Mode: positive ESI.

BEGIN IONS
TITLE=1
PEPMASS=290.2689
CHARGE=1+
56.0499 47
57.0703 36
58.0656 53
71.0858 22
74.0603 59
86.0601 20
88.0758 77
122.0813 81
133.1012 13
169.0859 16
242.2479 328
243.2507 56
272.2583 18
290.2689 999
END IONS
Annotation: Composition C16H36NO3+; not identified further. Likely class: Organonitrogen compounds. Estimated probability 0.99. RT = 256 s.
Peak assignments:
- 56.0499: C3H6N+
- 57.0703: C4H9+
- 58.0656: C3H8N+
- 71.0858: C5H11+
- 74.0603: C3H8NO+
- 86.0601: C4H8NO+
- 88.0758: C4H10NO+
- 122.0813: C4H12NO3+ loss of C12H24
- 133.1012: C10H13+ loss of C6H23NO3
- 242.2479: C15H32NO+ loss of CH4O2
- 272.2583: C16H34NO2+ loss of H2O
- 290.2689: precursor

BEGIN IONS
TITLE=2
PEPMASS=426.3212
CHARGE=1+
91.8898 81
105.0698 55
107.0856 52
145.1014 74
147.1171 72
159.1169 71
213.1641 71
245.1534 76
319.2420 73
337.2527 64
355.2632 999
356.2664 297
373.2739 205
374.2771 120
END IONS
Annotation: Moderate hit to cholic acid, CC(CCC(=O)O)C1CCC2C3C(O)CC4CC(O)CCC4(C)C3CC(O)C12C; C24H40O5 as [M+NH4]+. The formula is firmer than the structure. (Steroids and steroid derivatives). RT = 256 s.
Peak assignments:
- 105.0698: C8H9+
- 107.0856: C8H11+
- 145.1014: C11H13+
- 147.1171: C11H15+
- 159.1169: C12H15+
- 213.1641: C16H21+
- 337.2527: C24H33O+ loss of H11NO4
- 355.2632: C24H35O2+ loss of H9NO3
- 373.2739: C24H37O3+ loss of 2 H2O + NH3

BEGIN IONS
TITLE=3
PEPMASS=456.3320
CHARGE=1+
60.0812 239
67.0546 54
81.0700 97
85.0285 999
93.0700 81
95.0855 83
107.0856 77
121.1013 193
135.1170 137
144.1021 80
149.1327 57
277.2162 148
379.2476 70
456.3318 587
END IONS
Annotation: [M+H]+ of CAR 18:2;O2, C25H45NO6 (rule-based lipid annotation). Only the carbons, unsaturation and extra oxygens of the chain are known. RT = 261 s.
Peak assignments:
- 60.0812: C3H10N+
- 67.0546: C5H7+
- 81.0700: C6H9+
- 85.0285: C4H5O2+
- 93.0700: C7H9+
- 95.0855: C7H11+
- 107.0856: C8H11+
- 121.1013: C9H13+
- 135.1170: C10H15+
- 144.1021: C7H14NO2+
- 149.1327: C11H17+
- 277.2162: C18H29O2+ loss of C7H17NO4
- 379.2476: C22H35O5+ loss of C3H11NO
- 456.3318: precursor

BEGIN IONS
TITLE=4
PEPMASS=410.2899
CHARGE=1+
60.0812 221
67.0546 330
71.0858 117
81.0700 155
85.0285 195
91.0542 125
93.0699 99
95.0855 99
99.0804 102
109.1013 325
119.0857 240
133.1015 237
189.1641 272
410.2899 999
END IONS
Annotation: [M+H]+ of CAR 16:3;O, C23H39NO5 (rule-based lipid annotation). RT = 262 s.
Peak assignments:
- 60.0812: C3H10N+
- 67.0546: C5H7+
- 71.0858: C5H11+
- 81.0700: C6H9+
- 85.0285: C4H5O2+
- 91.0542: C7H7+
- 93.0699: C7H9+
- 95.0855: C7H11+
- 99.0804: C6H11O+
- 109.1013: C8H13+
- 119.0857: C9H11+
- 133.1015: C10H13+
- 189.1641: C14H21+
- 410.2899: precursor

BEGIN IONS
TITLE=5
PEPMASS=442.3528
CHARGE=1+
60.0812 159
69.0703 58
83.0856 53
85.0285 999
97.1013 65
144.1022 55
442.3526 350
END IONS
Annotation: Level 3: CAR 18:1;O | C25H47NO5 | [M+H]+. RT = 265 s.
Peak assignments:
- 60.0812: C3H10N+
- 69.0703: C5H9+
- 83.0856: C6H11+
- 85.0285: C4H5O2+
- 97.1013: C7H13+
- 144.1022: C7H14NO2+
- 442.3526: precursor

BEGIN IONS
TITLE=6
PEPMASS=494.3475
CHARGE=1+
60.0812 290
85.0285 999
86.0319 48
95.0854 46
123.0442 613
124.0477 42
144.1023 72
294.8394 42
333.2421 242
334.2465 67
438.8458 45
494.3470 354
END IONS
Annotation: acylcarnitine; CAR 21:4;O2; C28H47NO6; [M+H]+. Only the carbons, unsaturation and extra oxygens of the chain are known. RT = 266 s.
Peak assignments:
- 60.0812: C3H10N+
- 85.0285: C4H5O2+
- 95.0854: C7H11+
- 123.0442: C7H7O2+
- 144.1023: C7H14NO2+
- 333.2421: C21H33O3+ loss of C7H15NO3
- 494.3470: precursor

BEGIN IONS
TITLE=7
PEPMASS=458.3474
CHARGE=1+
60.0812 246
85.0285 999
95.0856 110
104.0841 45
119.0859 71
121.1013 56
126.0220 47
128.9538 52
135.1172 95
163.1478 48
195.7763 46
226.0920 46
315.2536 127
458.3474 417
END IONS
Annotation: Lipid: CAR 18:1;O2 (C25H47NO6, [M+H]+). RT = 271 s.
Peak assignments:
- 60.0812: C3H10N+
- 85.0285: C4H5O2+
- 95.0856: C7H11+
- 119.0859: C9H11+
- 121.1013: C9H13+
- 135.1172: C10H15+
- 163.1478: C12H19+
- 315.2536: C18H35O4+ loss of C7H13NO2
- 458.3474: precursor

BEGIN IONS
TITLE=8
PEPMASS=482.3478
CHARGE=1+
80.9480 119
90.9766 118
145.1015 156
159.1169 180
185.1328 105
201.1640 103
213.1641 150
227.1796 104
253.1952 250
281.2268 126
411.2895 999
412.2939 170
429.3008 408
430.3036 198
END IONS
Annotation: C27H48NO6+; most likely C27H44O6 as [M+NH4]+. No structure assigned. Likely class: Steroids and steroid derivatives. Estimated probability 0.96. RT = 271 s.
Peak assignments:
- 145.1015: C11H13+
- 159.1169: C12H15+
- 185.1328: C14H17+
- 201.1640: C15H21+
- 213.1641: C16H21+
- 227.1796: C17H23+
- 253.1952: C19H25+
- 411.2895: C27H39O3+ loss of H9NO3
- 429.3008: C27H41O4+ loss of 2 H2O + NH3

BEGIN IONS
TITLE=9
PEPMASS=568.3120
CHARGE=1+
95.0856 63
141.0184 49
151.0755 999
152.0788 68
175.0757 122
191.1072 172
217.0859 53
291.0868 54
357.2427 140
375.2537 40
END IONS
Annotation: C29H46NO10+; most likely C29H42O10 as [M+NH4]+. No structure assigned. Estimated probability 0.97. RT = 273 s.
Peak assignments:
- 95.0856: C7H11+
- 141.0184: C6H5O4+
- 151.0755: C9H11O2+
- 175.0757: C11H11O2+
- 191.1072: C12H15O2+
- 217.0859: C13H13O3+
- 291.0868: C15H15O6+
- 357.2427: C23H33O3+
- 375.2537: C23H35O4+ loss of C6H11NO6

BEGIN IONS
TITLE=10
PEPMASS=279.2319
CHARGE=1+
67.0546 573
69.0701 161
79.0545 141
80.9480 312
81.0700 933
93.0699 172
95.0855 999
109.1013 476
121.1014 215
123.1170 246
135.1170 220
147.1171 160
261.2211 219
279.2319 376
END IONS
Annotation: Composition C18H31O2+; not identified further. Likely class: Fatty Acyls. May be an in-source fragment. Estimated probability 1.00. RT = 274 s.
Peak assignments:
- 67.0546: C5H7+
- 69.0701: C5H9+
- 79.0545: C6H7+
- 81.0700: C6H9+ loss of C12H22O2
- 93.0699: C7H9+ loss of C11H22O2
- 95.0855: C7H11+ loss of C11H20O2
- 109.1013: C8H13+ loss of C10H18O2
- 121.1014: C9H13+ loss of C9H18O2
- 123.1170: C9H15+ loss of C9H16O2
- 135.1170: C10H15+ loss of C8H16O2
- 147.1171: C11H15+ loss of C7H16O2
- 261.2211: C18H29O+ loss of H2O
- 279.2319: precursor

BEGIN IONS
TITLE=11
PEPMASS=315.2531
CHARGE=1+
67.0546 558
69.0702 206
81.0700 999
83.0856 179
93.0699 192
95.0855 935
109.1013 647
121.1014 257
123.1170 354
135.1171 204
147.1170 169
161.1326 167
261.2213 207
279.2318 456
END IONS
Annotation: C18H35O4+; most likely C18H34O4 as [M+H]+. No structure assigned. Estimated probability 0.80. RT = 276 s.
Peak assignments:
- 67.0546: C5H7+
- 69.0702: C5H9+
- 81.0700: C6H9+
- 83.0856: C6H11+
- 93.0699: C7H9+
- 95.0855: C7H11+
- 109.1013: C8H13+
- 121.1014: C9H13+ loss of C9H22O4
- 123.1170: C9H15+ loss of C9H20O4
- 135.1171: C10H15+ loss of C8H20O4
- 147.1170: C11H15+ loss of C7H20O4
- 161.1326: C12H17+ loss of C6H18O4
- 261.2213: C18H29O+ loss of 3 H2O
- 279.2318: C18H31O2+ loss of 2 H2O
Ranked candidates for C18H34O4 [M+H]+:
- 18-hydroxy-(9,10)-epoxy-octadecanoate, O=C(O)CCCCCCCC1OC1CCCCCCCCO, p=10%
- not listed, p=90%

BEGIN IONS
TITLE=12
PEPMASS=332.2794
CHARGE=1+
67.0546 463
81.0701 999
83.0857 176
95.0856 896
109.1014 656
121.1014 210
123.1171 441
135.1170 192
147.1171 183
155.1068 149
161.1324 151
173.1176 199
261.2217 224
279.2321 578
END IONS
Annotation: C18H38NO4+; most likely C18H34O4 as [M+NH4]+. No structure assigned. Estimated probability 0.98. RT = 276 s.
Peak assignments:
- 67.0546: C5H7+
- 81.0701: C6H9+
- 83.0857: C6H11+
- 95.0856: C7H11+
- 109.1014: C8H13+
- 121.1014: C9H13+
- 123.1171: C9H15+
- 135.1170: C10H15+ loss of C8H23NO4
- 147.1171: C11H15+ loss of C7H23NO4
- 155.1068: C9H15O2+ loss of C9H23NO2
- 161.1324: C12H17+ loss of C6H21NO4
- 173.1176: C9H17O3+ loss of C9H21NO
- 261.2217: C18H29O+ loss of H9NO3
- 279.2321: C18H31O2+ loss of 2 H2O + NH3

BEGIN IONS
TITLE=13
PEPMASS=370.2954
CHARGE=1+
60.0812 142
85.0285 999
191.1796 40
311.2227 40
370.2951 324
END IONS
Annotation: Level 3: CAR 14:1 | C21H39NO4 | [M+H]+. The chain is known only by its carbons and double bonds. RT = 280 s.
Peak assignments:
- 60.0812: C3H10N+
- 85.0285: C4H5O2+
- 191.1796: C14H23+ loss of C7H17NO4
- 311.2227: C18H31O4+ loss of C3H9N
- 370.2951: precursor

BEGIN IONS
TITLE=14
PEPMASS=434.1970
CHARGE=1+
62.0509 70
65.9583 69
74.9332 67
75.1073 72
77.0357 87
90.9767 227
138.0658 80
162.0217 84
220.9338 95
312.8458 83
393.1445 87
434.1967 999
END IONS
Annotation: No annotation. RT = 284 s

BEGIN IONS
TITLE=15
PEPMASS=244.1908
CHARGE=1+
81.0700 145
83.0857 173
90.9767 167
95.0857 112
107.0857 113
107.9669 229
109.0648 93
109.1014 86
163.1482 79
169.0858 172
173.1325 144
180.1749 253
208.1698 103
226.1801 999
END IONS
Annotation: C13H26NO3+; most likely C13H25NO3 as [M+H]+. No structure assigned. Likely class: Fatty Acyls. Estimated probability 0.93. RT = 285 s.
Peak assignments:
- 81.0700: C6H9+ loss of C7H17NO3
- 83.0857: C6H11+ loss of C7H15NO3
- 95.0857: C7H11+ loss of C6H15NO3
- 107.0857: C8H11+ loss of C5H15NO3
- 109.0648: C7H9O+ loss of C6H17NO2
- 109.1014: C8H13+ loss of C5H13NO3
- 163.1482: C12H19+ loss of CH7NO3
- 173.1325: C13H17+ loss of H9NO3
- 180.1749: C12H22N+ loss of CH2O2 + H2O
- 208.1698: C13H22NO+ loss of 2 H2O
- 226.1801: C13H24NO2+ loss of H2O
Ranked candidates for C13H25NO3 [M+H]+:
- 13-amino-13-oxotridecanoic acid, NC(=O)CCCCCCCCCCCC(=O)O (in silico), p=13%
- N-Undecanoylglycine, CCCCCCCCCCC(=O)NCC(=O)O, p=5%
- not listed, p=82%

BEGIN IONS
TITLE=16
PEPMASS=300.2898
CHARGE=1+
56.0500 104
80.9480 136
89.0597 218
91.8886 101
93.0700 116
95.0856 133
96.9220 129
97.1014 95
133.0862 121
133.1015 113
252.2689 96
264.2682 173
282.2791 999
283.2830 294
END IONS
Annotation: Composition C18H38NO2+; not identified further. Estimated probability 1.00. RT = 288 s.
Peak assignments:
- 56.0500: C3H6N+
- 93.0700: C7H9+
- 95.0856: C7H11+
- 97.1014: C7H13+
- 133.1015: C10H13+ loss of C8H25NO2
- 252.2689: C17H34N+ loss of CH4O2
- 264.2682: C18H34N+ loss of 2 H2O
- 282.2791: C18H36NO+ loss of H2O

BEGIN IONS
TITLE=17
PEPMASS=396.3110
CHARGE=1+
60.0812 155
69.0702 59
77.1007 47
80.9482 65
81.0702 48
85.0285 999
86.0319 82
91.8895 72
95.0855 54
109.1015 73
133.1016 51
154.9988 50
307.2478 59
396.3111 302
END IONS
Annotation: Composition C23H42NO4+; not identified further. Likely class: Fatty Acyls. Estimated probability 1.00. RT = 288 s.
Peak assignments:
- 60.0812: C3H10N+
- 69.0702: C5H9+
- 81.0702: C6H9+
- 85.0285: C4H5O2+
- 95.0855: C7H11+
- 109.1015: C8H13+
- 133.1016: C10H13+
- 396.3111: precursor

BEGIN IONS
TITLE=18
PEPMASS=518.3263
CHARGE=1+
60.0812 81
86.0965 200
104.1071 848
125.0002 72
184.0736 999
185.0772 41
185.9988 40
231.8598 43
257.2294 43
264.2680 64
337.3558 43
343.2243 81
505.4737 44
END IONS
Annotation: LPC 18:3, C26H48NO7P, [M+H]+; lysophosphatidylcholine by its class-specific fragments. The chain is known only by its carbons and double bonds. RT = 290 s.
Peak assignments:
- 60.0812: C3H10N+
- 86.0965: C5H12N+
- 104.1071: C5H14NO+
- 125.0002: C2H6O4P+
- 184.0736: C5H15NO4P+
- 264.2680: C18H34N+
- 343.2243: C15H36O6P+ loss of C11H13NO

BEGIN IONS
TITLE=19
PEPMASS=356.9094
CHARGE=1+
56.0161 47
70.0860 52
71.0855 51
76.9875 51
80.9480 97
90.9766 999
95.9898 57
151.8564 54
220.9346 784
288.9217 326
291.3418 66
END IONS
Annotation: Not annotated. RT = 300 s

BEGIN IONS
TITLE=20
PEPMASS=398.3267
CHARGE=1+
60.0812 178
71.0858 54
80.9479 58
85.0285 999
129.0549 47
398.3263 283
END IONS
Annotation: Composition C23H44NO4+; not identified further. Likely class: Fatty Acyls. Estimated probability 1.00. RT = 303 s.
Peak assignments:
- 60.0812: C3H10N+
- 71.0858: C5H11+
- 85.0285: C4H5O2+
- 129.0549: C6H9O3+
- 398.3263: precursor

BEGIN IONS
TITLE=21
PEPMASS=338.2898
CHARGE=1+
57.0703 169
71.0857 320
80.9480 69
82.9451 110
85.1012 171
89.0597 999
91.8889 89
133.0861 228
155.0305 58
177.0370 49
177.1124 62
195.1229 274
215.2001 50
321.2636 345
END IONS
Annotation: C17H40NO5+; most likely C17H36O5 as [M+NH4]+. No structure assigned. Likely class: Organooxygen compounds. Estimated probability 0.97. RT = 304 s.
Peak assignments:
- 57.0703: C4H9+
- 71.0857: C5H11+
- 85.1012: C6H13+
- 195.1229: C8H19O5+ loss of C9H21N
- 321.2636: C17H37O5+ loss of NH3
Ranked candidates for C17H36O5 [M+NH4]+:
- 2-[2-[2-(2-nonoxyethoxy)ethoxy]ethoxy]ethanol, CCCCCCCCCOCCOCCOCCOCCO, p=29%
- 2-[2-[2-[2-(7-methyloctoxy)ethoxy]ethoxy]ethoxy]ethanol, CC(C)CCCCCCOCCOCCOCCOCCO, p=18%
- 2-[2-[2-[2-(6-methyloctoxy)ethoxy]ethoxy]ethoxy]ethanol, CCC(C)CCCCCOCCOCCOCCOCCO, p=9%
- not listed, p=44%

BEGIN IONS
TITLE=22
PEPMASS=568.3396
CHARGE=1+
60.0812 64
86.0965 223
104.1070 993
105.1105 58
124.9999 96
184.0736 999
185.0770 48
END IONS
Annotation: Fragments are those of a lysophosphatidylcholine. Mass fits LPC 22:6, C30H50NO7P, as [M+H]+. RT = 305 s.
Peak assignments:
- 60.0812: C3H10N+
- 86.0965: C5H12N+
- 104.1070: C5H14NO+
- 124.9999: C2H6O4P+
- 184.0736: C5H15NO4P+

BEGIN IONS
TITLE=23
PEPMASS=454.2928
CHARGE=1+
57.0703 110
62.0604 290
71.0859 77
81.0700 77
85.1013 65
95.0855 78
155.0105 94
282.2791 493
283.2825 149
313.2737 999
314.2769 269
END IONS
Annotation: Fragments are those of a lysophosphatidylethanolamine. Mass fits LPE 16:0, C21H44NO7P, as [M+H]+. Branching and the place of the chain on the backbone are not determined. RT = 312 s.
Peak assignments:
- 57.0703: C4H9+
- 62.0604: C2H8NO+
- 71.0859: C5H11+
- 81.0700: C6H9+
- 85.1013: C6H13+
- 95.0855: C7H11+
- 155.0105: C3H8O5P+
- 282.2791: C18H36NO+ loss of C3H9O6P
- 313.2737: C19H37O3+ loss of C2H8NO4P

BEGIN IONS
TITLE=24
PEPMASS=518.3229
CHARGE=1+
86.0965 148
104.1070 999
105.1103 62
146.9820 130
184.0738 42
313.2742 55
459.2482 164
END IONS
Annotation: Lipid LPC 16:0 (C24H50NO7P, [M+Na]+), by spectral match. The spectrum gives chain length, not branching or attachment site. Class: lysophosphatidylcholine. RT = 315 s.
Peak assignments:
- 86.0965: C5H12N+
- 104.1070: C5H14NO+
- 146.9820: C2H5NaO4P+
- 313.2742: C19H37O3+
- 459.2482: C21H41NaO7P+ loss of C3H9N

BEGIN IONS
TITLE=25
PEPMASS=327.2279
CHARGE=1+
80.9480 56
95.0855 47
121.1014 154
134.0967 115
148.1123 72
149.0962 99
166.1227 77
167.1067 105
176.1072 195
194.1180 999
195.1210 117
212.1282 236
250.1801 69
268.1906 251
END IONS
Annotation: C17H31N2O4+; most likely C17H27NO4 as [M+NH4]+. No structure assigned. Estimated probability 0.97. RT = 315 s.
Peak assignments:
- 95.0855: C7H11+
- 121.1014: C9H13+
- 134.0967: C9H12N+ loss of C8H19NO4
- 148.1123: C10H14N+ loss of C7H17NO4
- 149.0962: C10H13O+ loss of C7H18N2O3
- 166.1227: C10H16NO+ loss of C7H15NO3
- 167.1067: C10H15O2+ loss of C7H16N2O2
- 176.1072: C11H14NO+ loss of C6H17NO3
- 194.1180: C11H16NO2+ loss of C6H15NO2
- 212.1282: C11H18NO3+ loss of C6H13NO
- 250.1801: C15H24NO2+ loss of C2H7NO2
- 268.1906: C15H26NO3+ loss of C2H5NO

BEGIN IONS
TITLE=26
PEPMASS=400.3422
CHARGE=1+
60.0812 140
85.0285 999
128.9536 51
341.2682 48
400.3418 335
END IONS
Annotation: Composition C23H46NO4+; not identified further. Likely class: Fatty Acyls. Estimated probability 1.00. RT = 320 s.
Peak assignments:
- 60.0812: C3H10N+
- 85.0285: C4H5O2+
- 341.2682: C20H37O4+ loss of C3H9N
- 400.3418: precursor

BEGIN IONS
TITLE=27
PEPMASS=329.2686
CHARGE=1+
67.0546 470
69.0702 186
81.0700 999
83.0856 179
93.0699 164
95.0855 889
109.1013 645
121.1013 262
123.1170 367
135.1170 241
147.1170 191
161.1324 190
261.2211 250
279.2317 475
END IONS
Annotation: C19H37O4+; most likely C19H36O4 as [M+H]+. No structure assigned. Estimated probability 0.86. RT = 320 s.
Peak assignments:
- 67.0546: C5H7+
- 69.0702: C5H9+
- 81.0700: C6H9+
- 83.0856: C6H11+
- 93.0699: C7H9+
- 95.0855: C7H11+
- 109.1013: C8H13+
- 121.1013: C9H13+
- 123.1170: C9H15+
- 135.1170: C10H15+ loss of C9H22O4
- 147.1170: C11H15+ loss of C8H22O4
- 161.1324: C12H17+ loss of C7H20O4
- 261.2211: C18H29O+ loss of CH8O3
- 279.2317: C18H31O2+ loss of CH6O2

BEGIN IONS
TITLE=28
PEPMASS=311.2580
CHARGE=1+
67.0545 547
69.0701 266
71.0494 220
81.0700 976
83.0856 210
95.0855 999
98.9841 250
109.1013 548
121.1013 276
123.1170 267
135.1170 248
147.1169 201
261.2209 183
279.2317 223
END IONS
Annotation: Composition C19H35O3+; not identified further. Likely class: Fatty Acyls. Estimated probability 1.00. RT = 320 s.
Peak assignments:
- 67.0545: C5H7+
- 69.0701: C5H9+
- 71.0494: C4H7O+
- 81.0700: C6H9+
- 83.0856: C6H11+
- 95.0855: C7H11+
- 109.1013: C8H13+
- 121.1013: C9H13+ loss of C10H22O3
- 123.1170: C9H15+ loss of C10H20O3
- 135.1170: C10H15+ loss of C9H20O3
- 147.1169: C11H15+ loss of C8H20O3
- 261.2209: C18H29O+ loss of CH6O2
- 279.2317: C18H31O2+ loss of CH4O

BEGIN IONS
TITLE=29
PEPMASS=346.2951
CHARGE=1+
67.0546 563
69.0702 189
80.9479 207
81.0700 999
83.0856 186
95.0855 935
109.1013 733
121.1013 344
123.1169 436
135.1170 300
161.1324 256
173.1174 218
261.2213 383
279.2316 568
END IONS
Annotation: C19H40NO4+; most likely C19H36O4 as [M+NH4]+. No structure assigned. Estimated probability 0.93. RT = 321 s.
Peak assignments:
- 67.0546: C5H7+
- 69.0702: C5H9+
- 81.0700: C6H9+
- 83.0856: C6H11+
- 95.0855: C7H11+
- 109.1013: C8H13+
- 121.1013: C9H13+
- 123.1169: C9H15+
- 135.1170: C10H15+
- 161.1324: C12H17+ loss of C7H23NO4
- 173.1174: C9H17O3+ loss of C10H23NO
- 261.2213: C18H29O+ loss of CH11NO3
- 279.2316: C18H31O2+ loss of CH9NO2

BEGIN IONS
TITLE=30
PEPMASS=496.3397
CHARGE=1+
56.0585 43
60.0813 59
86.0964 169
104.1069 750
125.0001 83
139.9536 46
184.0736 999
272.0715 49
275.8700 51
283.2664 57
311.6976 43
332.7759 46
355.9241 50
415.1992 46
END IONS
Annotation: lysophosphatidylcholine; LPC 16:0; C24H50NO7P; [M+H]+. Branching and the place of the chain on the backbone are not determined. RT = 322 s.
Peak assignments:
- 60.0813: C3H10N+
- 86.0964: C5H12N+
- 104.1069: C5H14NO+
- 125.0001: C2H6O4P+
- 184.0736: C5H15NO4P+

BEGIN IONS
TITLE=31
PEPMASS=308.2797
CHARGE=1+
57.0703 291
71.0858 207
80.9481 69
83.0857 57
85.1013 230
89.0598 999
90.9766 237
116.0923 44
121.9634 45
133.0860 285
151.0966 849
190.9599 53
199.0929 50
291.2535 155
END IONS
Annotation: C16H38NO4+; most likely C16H34O4 as [M+NH4]+. No structure assigned. Likely class: Organooxygen compounds. Estimated probability 0.97. RT = 323 s.
Peak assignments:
- 57.0703: C4H9+
- 71.0858: C5H11+
- 83.0857: C6H11+
- 85.1013: C6H13+
- 151.0966: C6H15O4+ loss of C10H23N
- 291.2535: C16H35O4+ loss of NH3
Ranked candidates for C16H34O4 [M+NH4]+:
- 2-[2-(2-decoxyethoxy)ethoxy]ethanol, CCCCCCCCCCOCCOCCOCCO, p=49%
- 2-[2-[2-(8-methylnonoxy)ethoxy]ethoxy]ethanol, CC(C)CCCCCCCOCCOCCOCCO, p=14%
- 2-[2-[2-(3-methylnonoxy)ethoxy]ethoxy]ethanol, CCCCCCC(C)CCOCCOCCOCCO, p=6%
- 2-[2-[2-(7-methylnonoxy)ethoxy]ethoxy]ethanol, CCC(C)CCCCCCOCCOCCOCCO, p=4%
- not listed, p=27%

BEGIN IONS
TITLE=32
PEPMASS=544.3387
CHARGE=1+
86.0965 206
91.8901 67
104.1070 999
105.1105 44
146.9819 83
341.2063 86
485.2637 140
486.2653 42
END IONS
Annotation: C26H52NNaO7P+; most likely C26H52NO7P as [M+Na]+. No structure assigned. Likely class: Glycerophospholipids. Estimated probability 0.95. RT = 324 s.
Peak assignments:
- 86.0965: C5H12N+
- 104.1070: C5H14NO+
- 146.9819: C2H5NaO4P+
- 485.2637: C23H43NaO7P+ loss of C3H9N

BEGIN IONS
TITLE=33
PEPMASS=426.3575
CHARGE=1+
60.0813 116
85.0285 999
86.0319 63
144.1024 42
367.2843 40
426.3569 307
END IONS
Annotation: Composition C25H48NO4+; not identified further. Likely class: Fatty Acyls. Estimated probability 1.00. RT = 327 s.
Peak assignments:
- 60.0813: C3H10N+
- 85.0285: C4H5O2+
- 144.1024: C7H14NO2+
- 367.2843: C22H39O4+ loss of C3H9N
- 426.3569: precursor

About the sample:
Source: Mus musculus
Mass spectrometer: Q Exactive
Treatment: mono-colonized with Escherichia coli
Material: feces
Title: Mono-Colonized GF Reporter Mice
